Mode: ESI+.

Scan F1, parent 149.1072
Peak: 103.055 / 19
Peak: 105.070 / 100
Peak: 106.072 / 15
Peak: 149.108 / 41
C9H13N2+; most likely C9H12N2 as [M+H]+. No structure assigned. Estimated probability 0.91. It comes off at 1.0 min.
Peaks:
103.055: C8H7+ (CH6N2 lost)
105.070: C8H9+ (CH4N2 lost)
149.108: precursor
Structure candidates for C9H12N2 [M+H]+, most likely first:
8,9-diazapentacyclo[5.4.0.02,6.03,11.04,10]undecane, C1C2C3NNC4C1C1C2C3C41, p=0.05
2-(2-methylphenyl)ethylidenehydrazine, Cc1ccccc1CC=NN, p=0.03
N'-(1-phenylethyl)methanimidamide, CC(N=CN)c1ccccc1, p=0.03
none of these, p=0.89

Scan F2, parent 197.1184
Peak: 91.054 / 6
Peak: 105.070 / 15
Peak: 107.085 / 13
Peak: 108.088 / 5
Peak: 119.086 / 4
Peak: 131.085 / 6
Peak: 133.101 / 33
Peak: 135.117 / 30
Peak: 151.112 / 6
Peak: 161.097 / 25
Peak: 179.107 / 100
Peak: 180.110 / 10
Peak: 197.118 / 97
Ion formula C11H17O3+; adduct and structure open. Likely class: Benzofurans. Estimated probability 1.00. It comes off at 2.8 min.
Peaks:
91.054: C7H7+
105.070: C8H9+ (C3H8O3 lost)
107.085: C8H11+ (C3H6O3 lost)
119.086: C9H11+ (C2H6O3 lost)
131.085: C10H11+ (CH6O3 lost)
133.101: C10H13+ (CH2O2 + H2O lost)
135.117: C10H15+ (CH2O3 lost)
151.112: C10H15O+ (CH2O2 lost)
161.097: C11H13O+ (2 H2O lost)
179.107: C11H15O2+ (H2O lost)
197.118: precursor

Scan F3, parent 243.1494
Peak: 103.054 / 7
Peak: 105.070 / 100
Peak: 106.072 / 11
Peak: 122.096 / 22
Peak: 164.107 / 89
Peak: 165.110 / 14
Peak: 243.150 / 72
C15H19N2O+; most likely C15H18N2O as [M+H]+. No structure assigned. Estimated probability 0.81. It comes off at 2.8 min.
Peaks:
103.054: C8H7+
105.070: C8H9+
122.096: C8H12N+
164.107: C10H14NO+ (C5H5N lost)
243.150: precursor

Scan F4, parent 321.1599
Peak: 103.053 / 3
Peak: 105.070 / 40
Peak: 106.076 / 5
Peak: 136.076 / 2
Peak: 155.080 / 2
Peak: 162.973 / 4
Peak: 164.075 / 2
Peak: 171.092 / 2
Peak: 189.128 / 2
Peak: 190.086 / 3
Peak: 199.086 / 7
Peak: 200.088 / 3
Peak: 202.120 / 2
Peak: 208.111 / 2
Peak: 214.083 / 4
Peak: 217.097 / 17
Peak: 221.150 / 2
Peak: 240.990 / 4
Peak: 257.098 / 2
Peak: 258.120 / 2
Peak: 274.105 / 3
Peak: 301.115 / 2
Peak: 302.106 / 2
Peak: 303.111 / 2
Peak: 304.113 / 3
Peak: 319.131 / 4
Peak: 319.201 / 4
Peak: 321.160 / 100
C20H21N2O2+; most likely C20H20N2O2 as [M+H]+. No structure assigned. Estimated probability 0.90. It comes off at 2.9 min.
Peaks:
103.053: C8H7+
105.070: C8H9+
136.076: C8H10NO+
171.092: C11H11N2+
189.128: C13H17O+
190.086: C11H12NO2+
199.086: C12H11N2O+
208.111: C15H14N+
217.097: C12H13N2O2+
321.160: precursor

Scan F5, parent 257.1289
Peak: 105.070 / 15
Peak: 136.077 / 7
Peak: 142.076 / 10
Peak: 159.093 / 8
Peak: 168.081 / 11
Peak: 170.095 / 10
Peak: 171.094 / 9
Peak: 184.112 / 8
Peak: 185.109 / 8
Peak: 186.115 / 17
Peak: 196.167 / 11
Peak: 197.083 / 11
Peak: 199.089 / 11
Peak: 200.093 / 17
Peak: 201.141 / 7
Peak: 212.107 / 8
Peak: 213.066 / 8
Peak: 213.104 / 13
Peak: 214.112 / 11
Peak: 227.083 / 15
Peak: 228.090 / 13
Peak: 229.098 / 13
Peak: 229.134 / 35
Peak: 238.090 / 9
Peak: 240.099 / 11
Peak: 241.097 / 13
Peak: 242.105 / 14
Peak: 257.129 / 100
Ion formula C15H17N2O2+; adduct and structure open. Estimated probability 0.94. It comes off at 2.9 min.
Peaks:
105.070: C8H9+
168.081: C12H10N+ (C3H7NO2 lost)
170.095: C12H12N+ (C3H5NO2 lost)
184.112: C13H14N+ (C2H3NO2 lost)
186.115: C12H14N2+•
197.083: C13H11NO+•
200.093: C12H12N2O+•
212.107: C14H14NO+ (CH3NO lost)
213.066: C12H9N2O2+ (C3H8 lost)
227.083: C13H11N2O2+ (C2H6 lost)
228.090: C13H12N2O2+•
229.098: C13H13N2O2+ (C2H4 lost)
229.134: C14H17N2O+ (CO lost)
241.097: C14H13N2O2+ (CH4 lost)
242.105: C14H14N2O2+•
257.129: precursor

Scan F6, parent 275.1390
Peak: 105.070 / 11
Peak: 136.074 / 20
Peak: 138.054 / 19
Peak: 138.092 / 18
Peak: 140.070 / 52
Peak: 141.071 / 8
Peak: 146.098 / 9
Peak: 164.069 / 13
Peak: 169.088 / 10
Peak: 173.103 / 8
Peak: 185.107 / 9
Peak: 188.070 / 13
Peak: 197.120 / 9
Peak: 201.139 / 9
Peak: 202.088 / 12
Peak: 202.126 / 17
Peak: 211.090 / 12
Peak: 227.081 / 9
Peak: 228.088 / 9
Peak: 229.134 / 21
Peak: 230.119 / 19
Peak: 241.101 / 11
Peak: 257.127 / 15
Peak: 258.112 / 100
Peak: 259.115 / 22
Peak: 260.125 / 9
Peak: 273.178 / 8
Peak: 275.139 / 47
C15H19N2O3+; most likely C15H18N2O3 as [M+H]+. No structure assigned. Estimated probability 0.83. It comes off at 3.1 min.
Peaks:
105.070: C8H9+
138.054: C7H8NO2+
138.092: C8H12NO+
140.070: C7H10NO2+
185.107: C12H13N2+ (C3H6O3 lost)
188.070: C11H10NO2+ (C4H9NO lost)
201.139: C13H17N2+ (C2H2O3 lost)
227.081: C13H11N2O2+ (C2H8O lost)
229.134: C14H17N2O+ (CH2O2 lost)
230.119: C14H16NO2+ (CH3NO lost)
257.127: C15H17N2O2+ (H2O lost)
258.112: C15H16NO3+ (NH3 lost)
275.139: precursor

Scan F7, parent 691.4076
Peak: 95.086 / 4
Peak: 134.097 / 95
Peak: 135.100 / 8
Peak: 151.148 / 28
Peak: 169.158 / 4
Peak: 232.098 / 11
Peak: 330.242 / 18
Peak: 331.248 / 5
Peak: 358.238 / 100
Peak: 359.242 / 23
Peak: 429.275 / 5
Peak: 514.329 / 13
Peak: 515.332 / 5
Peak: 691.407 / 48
Ion formula C39H55N4O7+; adduct and structure open. Another ion of the same compound would help confirm this. Estimated probability 0.95. It comes off at 3.4 min.
Peaks:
95.086: C7H11+
134.097: C9H12N+
151.148: C11H19+
169.158: C11H21O+
232.098: C13H14NO3+
330.242: C21H32NO2+
358.238: C22H32NO3+
429.275: C25H37N2O4+
691.407: precursor

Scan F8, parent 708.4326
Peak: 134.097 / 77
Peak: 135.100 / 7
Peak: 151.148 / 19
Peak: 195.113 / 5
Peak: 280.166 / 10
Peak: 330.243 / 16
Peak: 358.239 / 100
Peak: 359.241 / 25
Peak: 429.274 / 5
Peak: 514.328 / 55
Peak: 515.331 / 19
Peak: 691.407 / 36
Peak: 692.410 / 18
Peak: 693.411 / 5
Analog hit: Carmabin B | COc1ccc(CC(C(N)=O)N(C)C(=O)C(C)N(C)C(=O)C(C)NC(=O)C(Cc2ccccc2)N(C)C(=O)C(C)CC(C)CCCCC(C)=O)cc1 | [M+H]+ | delta -14.0157 | -CH2. Likely C39H57N5O7, observed as [M+H]+. Suggests one CH2 fewer (demethylated form or lower homolog). It comes off at 3.4 min.
Peaks:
134.097: C9H12N+
151.148: C11H19+
195.113: C10H15N2O2+
280.166: C14H22N3O3+
330.243: C21H32NO2+
358.239: C22H32NO3+
429.274: C25H37N2O4+
691.407: C39H55N4O7+ (NH3 lost)

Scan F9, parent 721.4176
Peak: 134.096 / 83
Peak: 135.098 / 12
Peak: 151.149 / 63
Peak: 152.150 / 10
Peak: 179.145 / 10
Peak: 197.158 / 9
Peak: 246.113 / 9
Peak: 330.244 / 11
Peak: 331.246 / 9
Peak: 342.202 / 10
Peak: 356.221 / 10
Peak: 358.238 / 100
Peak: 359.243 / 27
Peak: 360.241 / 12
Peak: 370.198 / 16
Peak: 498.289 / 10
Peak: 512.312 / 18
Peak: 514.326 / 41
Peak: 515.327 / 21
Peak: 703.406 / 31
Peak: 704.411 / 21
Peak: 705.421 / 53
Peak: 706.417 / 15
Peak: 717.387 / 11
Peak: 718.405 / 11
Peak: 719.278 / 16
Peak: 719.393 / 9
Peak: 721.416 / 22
Ion formula C40H57N4O8+; adduct and structure open. Another ion of the same compound would help confirm this. Estimated probability 0.92. It comes off at 3.5 min.
Peaks:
134.096: C9H12N+
151.149: C11H19+
246.113: C14H16NO3+
330.244: C21H32NO2+
342.202: C16H28N3O5+
356.221: C22H30NO3+
358.238: C22H32NO3+
370.198: C17H28N3O6+
512.312: C29H42N3O5+
514.326: C29H44N3O5+
515.327: C33H43N2O3+
703.406: C40H55N4O7+ (H2O lost)
704.411: C40H56N4O7+•
721.416: precursor

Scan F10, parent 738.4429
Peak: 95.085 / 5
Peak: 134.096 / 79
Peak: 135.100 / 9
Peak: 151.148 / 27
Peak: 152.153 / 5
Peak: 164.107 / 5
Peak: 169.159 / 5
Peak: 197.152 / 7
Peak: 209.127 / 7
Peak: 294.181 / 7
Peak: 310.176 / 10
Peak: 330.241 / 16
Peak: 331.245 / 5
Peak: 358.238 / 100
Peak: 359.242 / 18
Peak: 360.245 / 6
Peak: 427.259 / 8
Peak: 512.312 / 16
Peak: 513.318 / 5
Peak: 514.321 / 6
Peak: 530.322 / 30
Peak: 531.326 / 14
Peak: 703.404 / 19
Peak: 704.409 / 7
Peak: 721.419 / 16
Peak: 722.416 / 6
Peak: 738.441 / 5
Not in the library, but it fragments like Carmabin B (COc1ccc(CC(C(N)=O)N(C)C(=O)C(C)N(C)C(=O)C(C)NC(=O)C(Cc2ccccc2)N(C)C(=O)C(C)CC(C)CCCCC(C)=O)cc1) offset by +15.9949 = +O. Likely C40H59N5O8, observed as [M+H]+. The formula is firmer than the structure. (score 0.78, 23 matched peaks). It comes off at 3.5 min.
Peaks:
134.096: C9H12N+
151.148: C11H19+
164.107: C10H14NO+
169.159: C11H21O+
209.127: C11H17N2O2+
294.181: C15H24N3O3+
310.176: C15H24N3O4+
358.238: C22H32NO3+
514.321: C24H44N5O7+
530.322: C29H44N3O6+
721.419: C40H57N4O8+ (NH3 lost)
738.441: precursor

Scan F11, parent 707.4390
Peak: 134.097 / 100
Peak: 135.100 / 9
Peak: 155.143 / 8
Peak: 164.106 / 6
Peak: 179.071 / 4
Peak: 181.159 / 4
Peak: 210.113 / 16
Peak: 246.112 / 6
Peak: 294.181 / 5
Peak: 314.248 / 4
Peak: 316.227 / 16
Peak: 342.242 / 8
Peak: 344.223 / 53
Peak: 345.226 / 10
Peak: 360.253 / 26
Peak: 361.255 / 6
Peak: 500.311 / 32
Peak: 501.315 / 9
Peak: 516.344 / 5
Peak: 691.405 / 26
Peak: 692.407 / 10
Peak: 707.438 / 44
Ion formula C40H59N4O7+; adduct and structure open. Another ion of the same compound would help confirm this. Estimated probability 0.91. It comes off at 3.6 min.
Peaks:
134.097: C9H12N+
155.143: C10H19O+
164.106: C10H14NO+
179.071: C10H11O3+
181.159: C12H21O+
210.113: C11H16NO3+
246.112: C14H16NO3+
294.181: C15H24N3O3+
314.248: C21H32NO+
316.227: C20H30NO2+
342.242: C22H32NO2+
344.223: C21H30NO3+
360.253: C22H34NO3+
500.311: C28H42N3O5+
691.405: C39H55N4O7+ (CH4 lost)
707.438: precursor

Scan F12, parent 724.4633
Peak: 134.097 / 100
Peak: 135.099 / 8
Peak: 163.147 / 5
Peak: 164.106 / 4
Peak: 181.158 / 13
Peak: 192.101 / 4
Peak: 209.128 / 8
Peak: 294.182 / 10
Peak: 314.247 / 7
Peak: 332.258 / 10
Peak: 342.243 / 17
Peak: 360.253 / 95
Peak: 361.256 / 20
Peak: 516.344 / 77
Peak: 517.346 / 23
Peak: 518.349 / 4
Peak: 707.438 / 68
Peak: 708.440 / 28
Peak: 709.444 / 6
Level 3: related to the [M+H]+ ion of Carmabin B, COc1ccc(CC(C(N)=O)N(C)C(=O)C(C)N(C)C(=O)C(C)NC(=O)C(Cc2ccccc2)N(C)C(=O)C(C)CC(C)CCCCC(C)=O)cc1, with +H2 (+2.0157 Da). So [M+H]+ of C40H61N5O7. Suggests two more hydrogens (a reduced form). Treat the relationship as a lead only. It comes off at 3.6 min.
Peaks:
134.097: C9H12N+
209.128: C11H17N2O2+
294.182: C15H24N3O3+
332.258: C21H34NO2+
360.253: C22H34NO3+
707.438: C40H59N4O7+ (NH3 lost)

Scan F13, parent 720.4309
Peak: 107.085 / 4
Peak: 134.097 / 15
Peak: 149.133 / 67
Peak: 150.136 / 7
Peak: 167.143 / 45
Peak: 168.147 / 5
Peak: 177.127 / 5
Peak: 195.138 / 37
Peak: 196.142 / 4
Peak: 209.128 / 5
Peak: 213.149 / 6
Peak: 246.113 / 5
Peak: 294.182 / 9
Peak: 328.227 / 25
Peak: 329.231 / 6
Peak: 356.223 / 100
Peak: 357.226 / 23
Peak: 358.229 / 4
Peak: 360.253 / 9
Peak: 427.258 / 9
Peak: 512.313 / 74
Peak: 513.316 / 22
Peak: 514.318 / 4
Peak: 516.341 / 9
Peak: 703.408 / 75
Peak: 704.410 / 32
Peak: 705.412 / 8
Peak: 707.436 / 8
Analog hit: Carmabin B | COc1ccc(CC(C(N)=O)N(C)C(=O)C(C)N(C)C(=O)C(C)NC(=O)C(Cc2ccccc2)N(C)C(=O)C(C)CC(C)CCCCC(C)=O)cc1 | [M+H]+ | delta -2.0157 | -H2. Formula C40H57N5O7, [M+H]+. Most simply two fewer hydrogens (one more ring or double bond), position undetermined. The link is tentative. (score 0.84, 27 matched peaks). It comes off at 3.7 min.
Peaks:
134.097: C9H12N+
149.133: C11H17+
167.143: C11H19O+
195.138: C12H19O2+
209.128: C11H17N2O2+
213.149: C12H21O3+
246.113: C14H16NO3+
294.182: C15H24N3O3+
328.227: C21H30NO2+
356.223: C22H30NO3+
427.258: C25H35N2O4+
703.408: C40H55N4O7+ (NH3 lost)

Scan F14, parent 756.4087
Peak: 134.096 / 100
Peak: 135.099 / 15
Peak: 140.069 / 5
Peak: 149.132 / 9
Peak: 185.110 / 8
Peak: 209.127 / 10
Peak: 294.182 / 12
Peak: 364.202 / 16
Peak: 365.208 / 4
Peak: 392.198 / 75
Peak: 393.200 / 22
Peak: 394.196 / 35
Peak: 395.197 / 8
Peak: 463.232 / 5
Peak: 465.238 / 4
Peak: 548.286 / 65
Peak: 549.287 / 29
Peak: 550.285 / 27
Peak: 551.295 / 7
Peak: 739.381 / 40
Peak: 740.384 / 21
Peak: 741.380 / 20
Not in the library, but it fragments like Carmabin B (COc1ccc(CC(C(N)=O)N(C)C(=O)C(C)N(C)C(=O)C(C)NC(=O)C(Cc2ccccc2)N(C)C(=O)C(C)CC(C)CCCCC(C)=O)cc1) offset by +33.9610 = +Cl -H. Likely C40H58ClN5O7, observed as [M+H]+. Most simply a chlorinated form, position undetermined. The formula is firmer than the structure. It comes off at 4.5 min.
Peaks:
134.096: C9H12N+
185.110: C11H18Cl+
739.381: C40H56ClN4O7+ (NH3 lost)

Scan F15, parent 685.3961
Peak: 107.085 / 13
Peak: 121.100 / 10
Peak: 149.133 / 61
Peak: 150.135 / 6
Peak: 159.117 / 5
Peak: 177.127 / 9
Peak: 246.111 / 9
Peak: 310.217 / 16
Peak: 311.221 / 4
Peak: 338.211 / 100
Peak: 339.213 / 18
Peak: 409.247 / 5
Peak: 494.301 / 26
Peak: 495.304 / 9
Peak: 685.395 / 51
Ion formula C40H53N4O6+; adduct and structure open. Another ion of the same compound would help confirm this. Estimated probability 0.92. It comes off at 4.5 min.
Peaks:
107.085: C8H11+
121.100: C9H13+
149.133: C11H17+
159.117: C12H15+
177.127: C12H17O+
246.111: C14H16NO3+
310.217: C21H28NO+
338.211: C22H28NO2+
409.247: C25H33N2O3+
494.301: C29H40N3O4+
685.395: precursor

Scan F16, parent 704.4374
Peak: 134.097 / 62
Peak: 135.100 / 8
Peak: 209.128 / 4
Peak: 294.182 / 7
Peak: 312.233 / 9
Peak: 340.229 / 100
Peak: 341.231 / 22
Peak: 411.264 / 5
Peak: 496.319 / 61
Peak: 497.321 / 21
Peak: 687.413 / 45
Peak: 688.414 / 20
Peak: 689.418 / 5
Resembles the [M+H]+ spectrum of Carmabin B (COc1ccc(CC(C(N)=O)N(C)C(=O)C(C)N(C)C(=O)C(C)NC(=O)C(Cc2ccccc2)N(C)C(=O)C(C)CC(C)CCCCC(C)=O)cc1, m/z 722.4487); the precursor differs by -H2O. That gives C40H58N5O6+. Most simply water lost: an anhydro form, or an in-source dehydration ion of the same compound, position undetermined. The link is tentative. It comes off at 5.0 min.
Peaks:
134.097: C9H12N+
209.128: C11H17N2O2+
294.182: C15H24N3O3+
312.233: C21H30NO+
340.229: C22H30NO2+
411.264: C25H35N2O3+
687.413: C40H55N4O6+ (NH3 lost)

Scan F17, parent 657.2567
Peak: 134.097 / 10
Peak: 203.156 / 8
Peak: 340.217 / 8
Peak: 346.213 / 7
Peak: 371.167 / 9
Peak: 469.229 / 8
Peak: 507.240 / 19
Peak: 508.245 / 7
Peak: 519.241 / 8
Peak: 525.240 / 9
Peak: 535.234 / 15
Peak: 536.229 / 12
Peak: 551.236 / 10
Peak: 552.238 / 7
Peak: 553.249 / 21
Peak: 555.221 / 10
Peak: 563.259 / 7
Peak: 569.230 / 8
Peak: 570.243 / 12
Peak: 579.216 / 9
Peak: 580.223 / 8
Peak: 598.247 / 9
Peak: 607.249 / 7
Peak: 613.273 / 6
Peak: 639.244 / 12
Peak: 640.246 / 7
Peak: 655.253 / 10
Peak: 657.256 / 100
Formula C32H37FN4O10 ([M+H]+), rings plus double bonds: 16. No structure assigned. It comes off at 5.4 min.
Peaks:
203.156: C10H20FN2O+
340.217: C21H27FN3+
525.240: C29H34FN2O6+
563.259: C31H37N3O7+•
569.230: C30H34FN2O8+ (C2H4N2O2 lost)
579.216: C31H32FN2O8+ (CH6N2O2 lost)
580.223: C31H33FN2O8+•
607.249: C32H37N3O9+•
639.244: C32H36FN4O9+ (H2O lost)

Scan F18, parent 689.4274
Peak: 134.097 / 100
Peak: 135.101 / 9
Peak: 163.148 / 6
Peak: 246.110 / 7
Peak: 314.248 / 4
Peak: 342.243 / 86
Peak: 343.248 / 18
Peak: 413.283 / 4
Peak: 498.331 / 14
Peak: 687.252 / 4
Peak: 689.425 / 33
Ion formula C40H57N4O6+; adduct and structure open. Another ion of the same compound would help confirm this. Estimated probability 0.92. It comes off at 6.2 min.
Peaks:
134.097: C9H12N+
163.148: C12H19+
314.248: C21H32NO+
342.243: C22H32NO2+
413.283: C30H37O+
498.331: C29H44N3O4+
689.425: precursor

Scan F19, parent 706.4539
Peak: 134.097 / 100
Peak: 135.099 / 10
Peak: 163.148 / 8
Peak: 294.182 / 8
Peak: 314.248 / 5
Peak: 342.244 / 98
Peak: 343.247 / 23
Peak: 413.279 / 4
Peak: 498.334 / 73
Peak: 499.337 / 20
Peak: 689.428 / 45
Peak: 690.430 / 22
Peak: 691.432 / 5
Level 3: related to the [M+H]+ ion of Carmabin B, COc1ccc(CC(C(N)=O)N(C)C(=O)C(C)N(C)C(=O)C(C)NC(=O)C(Cc2ccccc2)N(C)C(=O)C(C)CC(C)CCCCC(C)=O)cc1, with -O (-15.9949 Da). Ion C40H60N5O6+, neutral C40H59N5O6. Likely change: one oxygen fewer (a deoxy form). The formula is firmer than the structure. It comes off at 6.2 min.
Peaks:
134.097: C9H12N+
294.182: C15H24N3O3+
314.248: C21H32NO+
342.244: C22H32NO2+
413.279: C25H37N2O3+
689.428: C40H57N4O6+ (NH3 lost)

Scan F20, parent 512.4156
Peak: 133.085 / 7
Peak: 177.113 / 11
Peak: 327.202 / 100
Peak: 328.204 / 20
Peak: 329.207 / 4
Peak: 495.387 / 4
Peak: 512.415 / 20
C26H58NO8+; most likely C26H54O8 as [M+NH4]+. No structure assigned. Estimated probability 0.93. It comes off at 6.4 min.
Peaks:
133.085: C6H13O3+
327.202: C14H31O8+
495.387: C26H55O8+ (NH3 lost)
512.415: precursor
Structure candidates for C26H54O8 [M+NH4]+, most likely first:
Dodecylheptaglycol, CCCCCCCCCCCCOCCOCCOCCOCCOCCOCCOCCO, p=0.18
CCCCCCCCCCC(C)OCCOCCOCCOCCOCCOCCOCCO (in silico), p=0.07
CCCCCCCC(CCCC)OCCOCCOCCOCCOCCOCCOCCO, p=0.06
none of these, p=0.69

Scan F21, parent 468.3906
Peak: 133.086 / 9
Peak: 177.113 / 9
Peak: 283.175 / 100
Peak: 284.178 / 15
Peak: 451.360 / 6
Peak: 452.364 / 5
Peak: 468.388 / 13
C24H54NO7+; most likely C24H50O7 as [M+NH4]+. No structure assigned. Estimated probability 0.95. It comes off at 6.4 min.
Peaks:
283.175: C12H27O7+
451.360: C24H51O7+ (NH3 lost)
468.388: precursor
Structure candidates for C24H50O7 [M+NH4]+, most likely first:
Hexaethylene glycol monododecyl ether, CCCCCCCCCCCCOCCOCCOCCOCCOCCOCCO, p=0.45
CCCCCCCCCCC(C)OCCOCCOCCOCCOCCOCCO (in silico), p=0.04
CCCCCCCC(CCCC)OCCOCCOCCOCCOCCOCCO, p=0.03
none of these, p=0.48

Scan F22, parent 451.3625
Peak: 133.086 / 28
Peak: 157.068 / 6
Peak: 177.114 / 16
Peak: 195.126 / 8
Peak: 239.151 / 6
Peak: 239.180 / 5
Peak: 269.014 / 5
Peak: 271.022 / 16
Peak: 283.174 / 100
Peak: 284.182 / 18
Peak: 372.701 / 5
Ion formula C24H51O7+; adduct and structure open. Another ion of the same compound would help confirm this. Estimated probability 0.95. It comes off at 6.4 min.
Peaks:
239.180: C18H23+
283.174: C12H27O7+

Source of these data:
Organism or sample type: Cyanobacteria
Acquired on: maXis
Dataset: Cyanobacteria Plate 32 33 34
